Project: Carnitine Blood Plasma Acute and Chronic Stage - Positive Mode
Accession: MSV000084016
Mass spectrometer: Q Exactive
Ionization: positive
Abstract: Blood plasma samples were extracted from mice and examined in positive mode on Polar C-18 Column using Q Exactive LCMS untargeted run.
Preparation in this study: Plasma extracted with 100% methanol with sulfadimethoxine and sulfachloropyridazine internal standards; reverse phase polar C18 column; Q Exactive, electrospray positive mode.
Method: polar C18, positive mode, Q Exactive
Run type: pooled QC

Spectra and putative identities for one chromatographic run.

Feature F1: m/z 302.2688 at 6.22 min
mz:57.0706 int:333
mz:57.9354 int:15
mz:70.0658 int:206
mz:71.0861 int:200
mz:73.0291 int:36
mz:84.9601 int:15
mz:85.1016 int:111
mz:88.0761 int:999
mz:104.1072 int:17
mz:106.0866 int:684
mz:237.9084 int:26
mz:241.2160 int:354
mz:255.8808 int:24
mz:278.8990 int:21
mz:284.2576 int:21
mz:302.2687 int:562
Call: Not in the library, but it fragments like Lauryl diethanolamide (CCCCCCCCCCCC(=O)N(CCO)CCO) offset by +14.0157 = +CH2. Formula C17H35NO3, [M+H]+. Suggests one more CH2 (methylated form or homolog). The link is tentative.
Assigned peaks: 57.0706 = C4H9+; 70.0658 = C4H8N+; 71.0861 = C5H11+; 73.0291 = C3H5O2+; 85.1016 = C6H13+; 88.0761 = C4H10NO+; 106.0866 = C4H12NO2+; 241.2160 = C15H29O2+; 302.2687 = precursor

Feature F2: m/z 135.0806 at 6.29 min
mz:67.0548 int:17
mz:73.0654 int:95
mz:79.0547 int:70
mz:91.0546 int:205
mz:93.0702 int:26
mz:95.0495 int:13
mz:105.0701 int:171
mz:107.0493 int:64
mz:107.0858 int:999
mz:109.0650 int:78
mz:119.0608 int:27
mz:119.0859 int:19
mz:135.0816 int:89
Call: Ion formula C9H11O+; adduct and structure open. Possibly formed in the source.
Assigned peaks: 79.0547 = C6H7+; 91.0546 = C7H7+; 105.0701 = C8H9+; 107.0493 = C7H7O+; 107.0858 = C8H11+; 109.0650 = C7H9O+; 135.0816 = precursor

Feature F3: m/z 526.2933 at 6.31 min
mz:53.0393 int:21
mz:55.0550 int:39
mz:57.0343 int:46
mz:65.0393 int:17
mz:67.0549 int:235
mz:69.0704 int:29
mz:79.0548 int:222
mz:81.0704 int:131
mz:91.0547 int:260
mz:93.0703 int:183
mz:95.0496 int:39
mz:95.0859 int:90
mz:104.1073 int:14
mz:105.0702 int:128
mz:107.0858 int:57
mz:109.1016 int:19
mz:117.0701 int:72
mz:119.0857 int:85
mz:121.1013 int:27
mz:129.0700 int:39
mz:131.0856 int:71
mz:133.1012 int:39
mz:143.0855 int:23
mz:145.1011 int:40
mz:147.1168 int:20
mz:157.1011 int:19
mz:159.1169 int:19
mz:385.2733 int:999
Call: Fragments are those of a lysophosphatidylethanolamine. Mass fits LPE 22:6, C27H44NO7P, as [M+H]+.
Assigned peaks: 57.0343 = C3H5O+; 67.0549 = C5H7+; 79.0548 = C6H7+; 81.0704 = C6H9+; 91.0547 = C7H7+; 93.0703 = C7H9+; 95.0859 = C7H11+; 105.0702 = C8H9+; 107.0858 = C8H11+; 117.0701 = C9H9+; 119.0857 = C9H11+; 131.0856 = C10H11+

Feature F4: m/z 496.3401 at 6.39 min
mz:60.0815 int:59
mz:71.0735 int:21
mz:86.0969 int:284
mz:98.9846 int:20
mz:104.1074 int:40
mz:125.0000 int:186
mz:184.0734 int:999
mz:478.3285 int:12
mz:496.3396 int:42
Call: Fragments are those of a lysophosphatidylcholine. Mass fits LPC 16:0, C24H50NO7P, as [M+H]+.
Assigned peaks: 60.0815 = C3H10N+; 86.0969 = C5H12N+; 125.0000 = C2H6O4P+; 184.0734 = C5H15NO4P+; 496.3396 = precursor

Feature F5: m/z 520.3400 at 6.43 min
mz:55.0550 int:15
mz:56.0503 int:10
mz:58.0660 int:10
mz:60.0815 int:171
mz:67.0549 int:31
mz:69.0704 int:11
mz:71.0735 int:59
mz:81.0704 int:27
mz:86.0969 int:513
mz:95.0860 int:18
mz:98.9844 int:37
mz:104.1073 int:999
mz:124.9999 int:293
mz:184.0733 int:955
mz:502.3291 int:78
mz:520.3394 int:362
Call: Level 3: LPC 18:2 | C26H50NO7P | [M+H]+. The chain is known only by its carbons and double bonds.
Assigned peaks: 60.0815 = C3H10N+; 86.0969 = C5H12N+; 104.1073 = C5H14NO+; 124.9999 = C2H6O4P+; 184.0733 = C5H15NO4P+; 502.3291 = C26H49NO6P+; 520.3394 = precursor

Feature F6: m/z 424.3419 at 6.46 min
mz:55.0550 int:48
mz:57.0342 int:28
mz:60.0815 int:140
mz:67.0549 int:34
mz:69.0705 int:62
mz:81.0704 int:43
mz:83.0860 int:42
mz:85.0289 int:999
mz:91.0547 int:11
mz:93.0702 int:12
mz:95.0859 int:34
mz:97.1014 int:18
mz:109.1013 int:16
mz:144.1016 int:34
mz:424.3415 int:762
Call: Ion formula C25H46NO4+; adduct and structure open.
Assigned peaks: 55.0550 = C4H7+; 60.0815 = C3H10N+; 69.0705 = C5H9+; 81.0704 = C6H9+; 83.0860 = C6H11+; 85.0289 = C4H5O2+; 424.3415 = precursor

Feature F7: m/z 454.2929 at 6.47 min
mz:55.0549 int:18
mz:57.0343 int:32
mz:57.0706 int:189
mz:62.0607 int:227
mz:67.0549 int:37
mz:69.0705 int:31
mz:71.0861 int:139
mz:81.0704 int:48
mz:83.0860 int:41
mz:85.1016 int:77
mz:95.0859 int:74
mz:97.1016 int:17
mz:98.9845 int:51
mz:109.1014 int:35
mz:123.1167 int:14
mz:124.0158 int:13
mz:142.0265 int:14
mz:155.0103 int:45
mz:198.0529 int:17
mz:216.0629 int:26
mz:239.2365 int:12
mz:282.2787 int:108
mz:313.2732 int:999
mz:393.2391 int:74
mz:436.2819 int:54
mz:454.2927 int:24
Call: LPE 16:0, C21H44NO7P, [M+H]+; lysophosphatidylethanolamine by its class-specific fragments. Branching and the place of the chain on the backbone are not determined.
Assigned peaks: 57.0706 = C4H9+; 62.0607 = C2H8NO+; 71.0861 = C5H11+; 81.0704 = C6H9+; 83.0860 = C6H11+; 85.1016 = C6H13+; 95.0859 = C7H11+; 98.9845 = H4O4P+; 155.0103 = C3H8O5P+; 282.2787 = C18H36NO+; 313.2732 = C19H37O3+; 436.2819 = C21H43NO6P+; 454.2927 = precursor

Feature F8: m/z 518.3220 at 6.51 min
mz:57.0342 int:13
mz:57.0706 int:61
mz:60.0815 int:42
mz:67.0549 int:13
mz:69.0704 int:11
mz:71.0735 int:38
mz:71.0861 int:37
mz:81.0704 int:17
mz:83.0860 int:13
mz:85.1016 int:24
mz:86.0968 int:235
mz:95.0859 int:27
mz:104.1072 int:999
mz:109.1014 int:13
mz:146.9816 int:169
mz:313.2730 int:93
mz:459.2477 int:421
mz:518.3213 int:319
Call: [M+Na]+ of LPC 16:0, C24H50NO7P; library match, given at the level the spectrum supports. The spectrum gives chain length, not branching or attachment site.
Assigned peaks: 57.0342 = C3H5O+; 57.0706 = C4H9+; 60.0815 = C3H10N+; 67.0549 = C5H7+; 69.0704 = C5H9+; 71.0861 = C5H11+; 81.0704 = C6H9+; 83.0860 = C6H11+; 85.1016 = C6H13+; 86.0968 = C5H12N+; 95.0859 = C7H11+; 104.1072 = C5H14NO+; 109.1014 = C8H13+; 146.9816 = C2H5NaO4P+; 459.2477 = C21H41NaO7P+; 518.3213 = precursor

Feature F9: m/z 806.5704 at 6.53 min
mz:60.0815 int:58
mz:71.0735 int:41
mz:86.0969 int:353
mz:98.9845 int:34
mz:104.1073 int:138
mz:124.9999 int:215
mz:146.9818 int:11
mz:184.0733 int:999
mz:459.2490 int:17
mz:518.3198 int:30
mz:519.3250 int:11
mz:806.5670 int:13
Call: phosphatidylcholine; PC 38:6; C46H80NO8P; [M+H]+. Sum composition; the individual chains are not resolved.
Assigned peaks: 60.0815 = C3H10N+; 86.0969 = C5H12N+; 104.1073 = C5H14NO+; 124.9999 = C2H6O4P+; 184.0733 = C5H15NO4P+; 806.5670 = precursor

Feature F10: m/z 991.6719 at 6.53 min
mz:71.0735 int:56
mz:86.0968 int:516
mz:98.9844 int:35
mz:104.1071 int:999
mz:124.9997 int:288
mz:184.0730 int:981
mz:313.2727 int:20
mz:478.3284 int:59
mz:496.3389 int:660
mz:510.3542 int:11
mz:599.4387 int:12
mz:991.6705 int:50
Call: Ion formula C48H101N2O14P2+; adduct and structure open.
Assigned peaks: 86.0968 = C5H12N+; 104.1071 = C5H14NO+; 124.9997 = C2H6O4P+; 184.0730 = C5H15NO4P+; 478.3284 = C24H49NO6P+; 991.6705 = precursor

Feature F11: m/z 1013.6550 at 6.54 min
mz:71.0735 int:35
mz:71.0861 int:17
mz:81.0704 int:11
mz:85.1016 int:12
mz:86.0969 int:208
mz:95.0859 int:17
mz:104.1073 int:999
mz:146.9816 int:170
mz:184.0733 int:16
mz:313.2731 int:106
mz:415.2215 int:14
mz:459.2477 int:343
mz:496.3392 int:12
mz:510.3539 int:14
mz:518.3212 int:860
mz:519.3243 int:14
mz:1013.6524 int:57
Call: Ion formula C48H100N2NaO14P2+; adduct and structure open. Class: Glycerophospholipids.
Assigned peaks: 86.0969 = C5H12N+; 104.1073 = C5H14NO+; 146.9816 = C2H5NaO4P+; 313.2731 = C19H37O3+; 1013.6524 = precursor

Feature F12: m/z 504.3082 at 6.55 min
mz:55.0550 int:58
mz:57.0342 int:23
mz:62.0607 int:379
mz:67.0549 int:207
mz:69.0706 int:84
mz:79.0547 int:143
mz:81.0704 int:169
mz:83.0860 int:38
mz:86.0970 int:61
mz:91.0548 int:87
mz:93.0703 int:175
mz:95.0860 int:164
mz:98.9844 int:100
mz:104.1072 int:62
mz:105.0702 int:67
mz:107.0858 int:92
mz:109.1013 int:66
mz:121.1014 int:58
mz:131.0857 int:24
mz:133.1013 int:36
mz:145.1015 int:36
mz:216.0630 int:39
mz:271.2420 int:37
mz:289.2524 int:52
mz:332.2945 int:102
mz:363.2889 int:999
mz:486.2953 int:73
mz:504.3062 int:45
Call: LPE 20:3, C25H46NO7P, [M+H]+; lysophosphatidylethanolamine by its class-specific fragments.
Assigned peaks: 55.0550 = C4H7+; 62.0607 = C2H8NO+; 67.0549 = C5H7+; 69.0706 = C5H9+; 79.0547 = C6H7+; 81.0704 = C6H9+; 91.0548 = C7H7+; 93.0703 = C7H9+; 95.0860 = C7H11+; 98.9844 = H4O4P+; 105.0702 = C8H9+; 107.0858 = C8H11+; 109.1013 = C8H13+; 121.1014 = C9H13+; 289.2524 = C20H33O+; 332.2945 = C22H38NO+; 363.2889 = C23H39O3+; 504.3062 = precursor

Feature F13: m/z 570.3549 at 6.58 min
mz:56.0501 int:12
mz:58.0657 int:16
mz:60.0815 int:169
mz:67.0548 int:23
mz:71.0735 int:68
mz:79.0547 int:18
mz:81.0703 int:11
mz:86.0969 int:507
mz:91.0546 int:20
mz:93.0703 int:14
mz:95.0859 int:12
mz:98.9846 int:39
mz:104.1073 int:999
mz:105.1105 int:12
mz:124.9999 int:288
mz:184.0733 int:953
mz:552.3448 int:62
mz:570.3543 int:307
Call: Fragments are those of a lysophosphatidylcholine. Mass fits LPC 22:5, C30H52NO7P, as [M+H]+.
Assigned peaks: 60.0815 = C3H10N+; 86.0969 = C5H12N+; 104.1073 = C5H14NO+; 124.9999 = C2H6O4P+; 184.0733 = C5H15NO4P+; 552.3448 = C30H51NO6P+; 570.3543 = precursor

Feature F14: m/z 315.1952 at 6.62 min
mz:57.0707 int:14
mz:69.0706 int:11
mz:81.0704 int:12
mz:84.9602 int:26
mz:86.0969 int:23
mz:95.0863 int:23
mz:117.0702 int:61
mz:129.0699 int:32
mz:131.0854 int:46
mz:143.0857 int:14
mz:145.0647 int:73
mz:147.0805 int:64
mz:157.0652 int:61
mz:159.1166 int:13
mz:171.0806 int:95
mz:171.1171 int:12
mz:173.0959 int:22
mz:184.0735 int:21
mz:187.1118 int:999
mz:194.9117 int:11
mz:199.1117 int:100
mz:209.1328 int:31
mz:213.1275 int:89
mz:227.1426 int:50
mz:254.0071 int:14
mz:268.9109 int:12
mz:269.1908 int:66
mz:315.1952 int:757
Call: Level 2: 1,4a-dimethyl-9-oxo-7-propan-2-yl-3,4,10,10a-tetrahydro-2H-phenanthrene-1-carboxylic acid | C20H26O3 | [M+H]+ | CC(C)c1ccc2c(c1)C(=O)CC1C(C)(C(=O)O)CCCC21C Regioisomers cannot be ruled out by MS2.
Assigned peaks: 69.0706 = C5H9+; 81.0704 = C6H9+; 117.0702 = C9H9+; 129.0699 = C10H9+; 131.0854 = C10H11+; 143.0857 = C11H11+; 145.0647 = C10H9O+; 147.0805 = C10H11O+; 157.0652 = C11H9O+; 159.1166 = C12H15+; 171.0806 = C12H11O+; 171.1171 = C13H15+; 173.0959 = C12H13O+; 187.1118 = C13H15O+; 199.1117 = C14H15O+; 209.1328 = C16H17+; 213.1275 = C15H17O+; 227.1426 = C16H19O+; 269.1908 = C19H25O+; 315.1952 = precursor

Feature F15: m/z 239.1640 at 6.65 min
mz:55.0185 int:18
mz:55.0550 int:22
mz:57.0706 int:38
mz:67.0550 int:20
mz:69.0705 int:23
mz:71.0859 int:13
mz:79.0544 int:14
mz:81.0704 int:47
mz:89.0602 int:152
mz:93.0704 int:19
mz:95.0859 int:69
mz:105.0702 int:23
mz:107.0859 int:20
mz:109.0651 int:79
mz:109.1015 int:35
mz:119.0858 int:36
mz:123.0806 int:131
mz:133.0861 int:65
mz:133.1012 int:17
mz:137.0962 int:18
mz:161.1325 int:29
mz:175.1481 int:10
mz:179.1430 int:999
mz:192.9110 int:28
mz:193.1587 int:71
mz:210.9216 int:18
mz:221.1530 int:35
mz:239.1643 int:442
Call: Ion formula C14H23O3+; adduct and structure open.
Assigned peaks: 81.0704 = C6H9+; 95.0859 = C7H11+; 109.0651 = C7H9O+; 123.0806 = C8H11O+; 179.1430 = C12H19O+; 193.1587 = C13H21O+; 239.1643 = precursor

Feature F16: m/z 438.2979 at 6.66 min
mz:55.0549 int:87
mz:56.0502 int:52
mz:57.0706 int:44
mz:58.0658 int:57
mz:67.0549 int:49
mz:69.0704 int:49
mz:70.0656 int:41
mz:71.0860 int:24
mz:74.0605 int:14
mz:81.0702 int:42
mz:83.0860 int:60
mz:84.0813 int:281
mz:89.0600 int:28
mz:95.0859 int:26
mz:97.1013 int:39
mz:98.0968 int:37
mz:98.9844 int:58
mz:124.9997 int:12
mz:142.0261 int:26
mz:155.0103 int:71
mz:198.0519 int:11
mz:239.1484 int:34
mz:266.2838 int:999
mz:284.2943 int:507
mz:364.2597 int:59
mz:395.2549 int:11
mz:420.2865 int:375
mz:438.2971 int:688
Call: C21H44NO6P, seen as [M+H]+: LPE O-16:1. The chain is known only by its carbons and double bonds.
Assigned peaks: 81.0702 = C6H9+; 83.0860 = C6H11+; 84.0813 = C5H10N+; 95.0859 = C7H11+; 97.1013 = C7H13+; 98.0968 = C6H12N+; 98.9844 = H4O4P+; 142.0261 = C2H9NO4P+; 155.0103 = C3H8O5P+; 266.2838 = C18H36N+; 284.2943 = C18H38NO+; 420.2865 = C21H43NO5P+; 438.2971 = precursor

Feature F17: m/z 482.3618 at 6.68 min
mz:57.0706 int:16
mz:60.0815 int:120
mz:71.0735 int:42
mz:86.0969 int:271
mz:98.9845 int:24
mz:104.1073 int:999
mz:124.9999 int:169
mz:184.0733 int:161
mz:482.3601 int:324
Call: C24H52NO6P, seen as [M+H]+: LPC O-16:0.
Assigned peaks: 57.0706 = C4H9+; 60.0815 = C3H10N+; 86.0969 = C5H12N+; 104.1073 = C5H14NO+; 124.9999 = C2H6O4P+; 184.0733 = C5H15NO4P+; 482.3601 = precursor

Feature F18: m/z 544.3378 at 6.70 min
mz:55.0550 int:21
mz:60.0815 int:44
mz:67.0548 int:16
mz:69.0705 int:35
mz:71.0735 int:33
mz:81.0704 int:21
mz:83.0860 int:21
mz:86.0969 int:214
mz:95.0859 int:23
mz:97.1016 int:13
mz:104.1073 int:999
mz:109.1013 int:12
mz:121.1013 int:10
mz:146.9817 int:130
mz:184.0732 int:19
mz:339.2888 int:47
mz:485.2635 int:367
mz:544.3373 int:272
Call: C26H52NO7P, seen as [M+Na]+: LPC 18:1.
Assigned peaks: 81.0704 = C6H9+; 83.0860 = C6H11+; 86.0969 = C5H12N+; 95.0859 = C7H11+; 97.1016 = C7H13+; 104.1073 = C5H14NO+; 109.1013 = C8H13+; 146.9817 = C2H5NaO4P+; 485.2635 = C23H43NaO7P+; 544.3373 = precursor

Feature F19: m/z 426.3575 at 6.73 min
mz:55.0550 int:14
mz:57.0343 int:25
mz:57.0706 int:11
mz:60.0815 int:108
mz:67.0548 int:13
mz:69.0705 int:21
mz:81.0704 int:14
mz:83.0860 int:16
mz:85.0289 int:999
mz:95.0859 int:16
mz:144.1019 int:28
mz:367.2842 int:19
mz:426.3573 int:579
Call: Ion formula C25H48NO4+; adduct and structure open.
Assigned peaks: 60.0815 = C3H10N+; 85.0289 = C4H5O2+; 426.3573 = precursor

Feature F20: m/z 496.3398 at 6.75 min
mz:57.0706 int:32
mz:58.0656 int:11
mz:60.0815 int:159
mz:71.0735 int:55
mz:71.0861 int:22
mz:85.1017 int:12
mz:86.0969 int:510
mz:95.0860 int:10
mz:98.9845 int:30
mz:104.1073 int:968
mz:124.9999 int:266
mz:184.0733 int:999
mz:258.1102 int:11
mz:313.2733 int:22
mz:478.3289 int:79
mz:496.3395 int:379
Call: [M+H]+ of LPC 16:0, C24H50NO7P (rule-based lipid annotation). The spectrum gives chain length, not branching or attachment site.
Assigned peaks: 60.0815 = C3H10N+; 86.0969 = C5H12N+; 104.1073 = C5H14NO+; 124.9999 = C2H6O4P+; 184.0733 = C5H15NO4P+; 478.3289 = C24H49NO6P+; 496.3395 = precursor

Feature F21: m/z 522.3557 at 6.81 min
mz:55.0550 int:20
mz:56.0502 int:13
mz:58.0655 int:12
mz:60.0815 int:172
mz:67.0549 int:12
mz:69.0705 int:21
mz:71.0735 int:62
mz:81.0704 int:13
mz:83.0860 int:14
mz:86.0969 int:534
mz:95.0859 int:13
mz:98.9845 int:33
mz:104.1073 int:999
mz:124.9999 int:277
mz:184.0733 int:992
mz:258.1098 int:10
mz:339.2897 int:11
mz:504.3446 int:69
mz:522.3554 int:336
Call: Lipid: LPC 18:1 (C26H52NO7P, [M+H]+).
Assigned peaks: 60.0815 = C3H10N+; 86.0969 = C5H12N+; 104.1073 = C5H14NO+; 124.9999 = C2H6O4P+; 184.0733 = C5H15NO4P+; 504.3446 = C26H51NO6P+; 522.3554 = precursor

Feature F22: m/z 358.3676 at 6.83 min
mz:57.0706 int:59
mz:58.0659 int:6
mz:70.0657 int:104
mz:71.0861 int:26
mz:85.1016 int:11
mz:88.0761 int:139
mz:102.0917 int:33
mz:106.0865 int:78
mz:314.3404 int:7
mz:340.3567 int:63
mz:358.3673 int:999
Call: Ion formula C22H48NO2+; adduct and structure open.
Assigned peaks: 57.0706 = C4H9+; 71.0861 = C5H11+; 85.1016 = C6H13+; 340.3567 = C22H46NO+; 358.3673 = precursor
